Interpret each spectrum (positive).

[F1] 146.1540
41.0384 / 1000 "C3H5+"
43.0536 / 611 "C3H7+"
55.0539 / 36
57.0697 / 112 "C4H9+ (loss of C4H11NO)"
64.9778 / 41
The ion is C8H20NO+. RT = 3.3 min

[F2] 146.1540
41.0380 / 154 "C3H5+"
43.0534 / 1000 "C3H7+"
55.0539 / 48 "C4H7+ (loss of C4H13NO)"
57.0696 / 866 "C4H9+ (loss of C4H11NO)"
62.9827 / 27
64.9780 / 28
71.0857 / 107 "C5H11+ (loss of C3H9NO)"
77.0374 / 20
106.0045 / 30
The ion is C8H20NO+. RT = 3.4 min

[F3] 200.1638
41.0386 / 8
42.0336 / 64 "C2H4N+"
43.0533 / 69 "C3H7+"
55.0538 / 7
57.0697 / 296 "C4H9+"
69.0331 / 11
71.0856 / 247 "C5H11+"
74.0601 / 23 "C3H8NO+"
88.0393 / 176 "C3H6NO2+"
96.9610 / 13
102.0561 / 17
102.9489 / 10
117.9889 / 9
142.1611 / 13
154.1578 / 25 "C10H20N+ (loss of CH2O2)"
181.9855 / 15
200.1644 / 1000 "C11H22NO2+ (precursor)"
The ion is C11H22NO2+. RT = 3.4 min

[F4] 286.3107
41.0387 / 208 "C3H5+"
43.0537 / 691 "C3H7+"
44.0499 / 59 "C2H6N+"
44.0568 / 65
55.0564 / 55
56.9652 / 39
57.0698 / 1000 "C4H9+"
58.9597 / 77
63.9414 / 91
71.0860 / 132 "C5H11+"
84.9598 / 36
86.0953 / 75 "C5H12N+"
91.0545 / 46
98.0947 / 46
102.0113 / 43
137.0620 / 84
182.1674 / 33
The ion is C18H40NO+. RT = 3.3 min

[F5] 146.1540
41.0384 / 337 "C3H5+"
43.0536 / 1000 "C3H7+"
57.0698 / 690 "C4H9+ (loss of C4H11NO)"
71.0858 / 90 "C5H11+ (loss of C3H9NO)"
The ion is C8H20NO+. Likely class: Organonitrogen compounds. RT = 3.3 min

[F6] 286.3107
41.0385 / 119 "C3H5+"
43.0534 / 729 "C3H7+"
44.0501 / 24
56.0491 / 75 "C3H6N+"
57.0696 / 1000 "C4H9+"
71.0834 / 67
85.1002 / 41 "C6H13+"
125.0261 / 77
142.0303 / 38
180.9100 / 36
The ion is C18H40NO+. RT = 3.4 min

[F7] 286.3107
41.0384 / 32
43.0539 / 313 "C3H7+"
57.0695 / 1000 "C4H9+"
69.0699 / 90 "C5H9+"
71.0853 / 906 "C5H11+"
83.0854 / 131 "C6H11+"
85.1003 / 418 "C6H13+"
97.0055 / 38
176.9618 / 27
187.0235 / 30
199.0595 / 23
286.3097 / 231 "C18H40NO+ (precursor)"
The ion is C18H40NO+. RT = 3.3 min

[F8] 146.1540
41.0385 / 83 "C3H5+"
43.0535 / 463 "C3H7+"
57.0697 / 1000 "C4H9+ (loss of C4H11NO)"
71.0855 / 753 "C5H11+ (loss of C3H9NO)"
106.0046 / 20
146.1541 / 337 "C8H20NO+ (precursor)"
The ion is C8H20NO+. RT = 3.3 min

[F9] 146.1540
41.0387 / 102 "C3H5+"
43.0533 / 451 "C3H7+"
57.0696 / 1000 "C4H9+ (loss of C4H11NO)"
71.0852 / 658 "C5H11+ (loss of C3H9NO)"
106.0044 / 65
122.9629 / 26
146.1542 / 349 "C8H20NO+ (precursor)"
The ion is C8H20NO+. Likely class: Organonitrogen compounds. RT = 3.4 min

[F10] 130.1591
43.0534 / 469 "C3H7+ (loss of C5H13N)"
55.9341 / 60
57.0695 / 1000 "C4H9+ (loss of C4H11N)"
71.0848 / 435 "C5H11+ (loss of C3H9N)"
84.0073 / 21
88.9813 / 100
101.9380 / 24
130.1587 / 458 "C8H20N+ (precursor)"
The ion is C8H20N+. Likely class: Organonitrogen compounds. RT = 3.3 min

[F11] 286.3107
41.0374 / 278 "C3H5+"
43.0534 / 1000 "C3H7+"
55.0537 / 78 "C4H7+"
57.0697 / 764 "C4H9+"
71.0845 / 73 "C5H11+"
82.9582 / 39
91.0542 / 61
108.9749 / 46
126.9851 / 23
239.8691 / 23
The ion is C18H40NO+. RT = 3.3 min

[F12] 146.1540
41.0385 / 1000 "C3H5+"
43.0536 / 471 "C3H7+"
62.9820 / 209
64.9776 / 139
74.9312 / 62
84.9591 / 89
The ion is C8H20NO+. RT = 3.4 min

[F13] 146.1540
41.0383 / 319 "C3H5+"
43.0535 / 1000 "C3H7+"
55.0537 / 37
57.0696 / 665 "C4H9+ (loss of C4H11NO)"
71.0850 / 65 "C5H11+ (loss of C3H9NO)"
The ion is C8H20NO+. RT = 3.3 min

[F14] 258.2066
42.0332 / 33
43.0534 / 72
57.0697 / 286 "C4H9+"
71.0856 / 255 "C5H11+"
88.0393 / 200 "C3H6NO2+"
102.0546 / 65 "C4H8NO2+"
154.1587 / 20 "C10H20N+"
200.1651 / 1000 "C11H22NO2+ (loss of C3H6O)"
212.2013 / 42 "C13H26NO+ (loss of CH2O2)"
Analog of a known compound (CCCCCCCCNC(COC(C)=O)C(=O)O); mass difference -1.9793, +CH2 -O. Likely C14H27NO3, observed as [M+H]+. The scaffold is a hypothesis. RT = 3.4 min

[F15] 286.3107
41.0381 / 39
42.9534 / 28
43.0533 / 400 "C3H7+"
57.0696 / 1000 "C4H9+"
69.0696 / 33
71.0858 / 631 "C5H11+"
83.0874 / 38
85.1005 / 151 "C6H13+"
86.0950 / 24
97.1010 / 37
172.9338 / 25
189.0443 / 22
201.1718 / 29
226.9070 / 42
286.3099 / 170 "C18H40NO+ (precursor)"
The ion is C18H40NO+. RT = 3.4 min

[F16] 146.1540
40.9700 / 81
41.0384 / 174 "C3H5+"
43.0534 / 1000 "C3H7+"
55.0546 / 60 "C4H7+ (loss of C4H13NO)"
57.0697 / 764 "C4H9+ (loss of C4H11NO)"
59.9404 / 27
62.9825 / 51
64.9765 / 75
71.0841 / 33
84.9598 / 44
104.9969 / 22
106.0046 / 38
122.9592 / 35
The ion is C8H20NO+. RT = 3.4 min

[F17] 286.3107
43.0537 / 243 "C3H7+"
55.0542 / 87 "C4H7+"
57.0699 / 1000 "C4H9+"
59.0474 / 38
71.0860 / 442 "C5H11+"
83.0844 / 36
85.1004 / 280 "C6H13+"
86.0959 / 28
113.0828 / 20
224.9124 / 22
286.3119 / 191 "C18H40NO+ (precursor)"
The ion is C18H40NO+. RT = 3.3 min

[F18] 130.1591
40.9698 / 52
41.0382 / 589 "C3H5+ (loss of C5H15N)"
43.0532 / 1000 "C3H7+ (loss of C5H13N)"
55.0538 / 49 "C4H7+ (loss of C4H13N)"
55.9341 / 36
57.0695 / 597 "C4H9+ (loss of C4H11N)"
68.9520 / 58
68.9805 / 22
71.0860 / 75 "C5H11+ (loss of C3H9N)"
83.9021 / 25
85.0853 / 34
130.1590 / 21 "C8H20N+ (precursor)"
The ion is C8H20N+. RT = 3.3 min

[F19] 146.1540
41.0385 / 28
43.0534 / 502 "C3H7+"
57.0697 / 1000 "C4H9+ (loss of C4H11NO)"
69.0696 / 27
71.0856 / 680 "C5H11+ (loss of C3H9NO)"
146.1541 / 542 "C8H20NO+ (precursor)"
The ion is C8H20NO+. Likely class: Organonitrogen compounds. RT = 3.4 min

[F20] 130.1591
41.0383 / 483 "C3H5+ (loss of C5H15N)"
43.0537 / 1000 "C3H7+ (loss of C5H13N)"
44.9908 / 229
55.0539 / 120 "C4H7+ (loss of C4H13N)"
55.9344 / 109
56.9418 / 35
57.0698 / 311 "C4H9+ (loss of C4H11N)"
60.9884 / 21
68.9520 / 97
72.9364 / 49
78.9535 / 28
88.9526 / 300
The ion is C8H20N+. RT = 3.3 min

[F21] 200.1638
41.0381 / 504 "C3H5+"
42.0339 / 355 "C2H4N+"
43.0535 / 1000 "C3H7+"
44.0497 / 81 "C2H6N+"
56.9417 / 91
57.0696 / 70 "C4H9+"
58.0660 / 28
66.9851 / 30
71.0483 / 22
72.9368 / 34
79.0536 / 49 "C6H7+"
113.9628 / 27
122.9517 / 22
The ion is C11H22NO2+. RT = 3.4 min

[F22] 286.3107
43.0535 / 199 "C3H7+"
44.0484 / 29
55.0537 / 47 "C4H7+"
57.0697 / 1000 "C4H9+"
71.0855 / 380 "C5H11+"
84.0891 / 21
85.1002 / 146 "C6H13+"
86.0954 / 54 "C5H12N+"
109.1012 / 32
286.3115 / 78 "C18H40NO+ (precursor)"
The ion is C18H40NO+. RT = 3.4 min

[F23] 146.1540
41.0381 / 332 "C3H5+"
43.0535 / 1000 "C3H7+"
57.0697 / 850 "C4H9+ (loss of C4H11NO)"
62.9822 / 32
71.0855 / 91 "C5H11+ (loss of C3H9NO)"
The ion is C8H20NO+. Likely class: Organonitrogen compounds. RT = 3.4 min

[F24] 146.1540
41.0385 / 75 "C3H5+"
43.0536 / 535 "C3H7+"
44.0567 / 32
55.0536 / 56 "C4H7+ (loss of C4H13NO)"
57.0696 / 1000 "C4H9+ (loss of C4H11NO)"
71.0855 / 496 "C5H11+ (loss of C3H9NO)"
84.9600 / 66
95.9940 / 26
101.9659 / 34
104.0073 / 67
105.0035 / 40
106.0043 / 116
125.9856 / 74
146.1542 / 562 "C8H20NO+ (precursor)"
The ion is C8H20NO+. RT = 3.4 min

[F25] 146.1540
41.0383 / 1000 "C3H5+"
43.0184 / 30
43.0537 / 794 "C3H7+"
55.0540 / 48 "C4H7+ (loss of C4H13NO)"
57.0720 / 26
64.9782 / 115
77.0367 / 26
The ion is C8H20NO+. RT = 3.4 min

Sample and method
Organism or sample type: Phaeobacter piscinae
MS platform: 6540 Q-TOF LC/MS
Study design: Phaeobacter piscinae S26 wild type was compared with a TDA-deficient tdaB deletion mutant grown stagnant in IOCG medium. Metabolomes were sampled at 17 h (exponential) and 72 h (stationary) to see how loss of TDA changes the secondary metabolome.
Time: 72 h
Genome: PRJNA266107
Strain: S26
Genotype: tdaB deletion mutant
Project: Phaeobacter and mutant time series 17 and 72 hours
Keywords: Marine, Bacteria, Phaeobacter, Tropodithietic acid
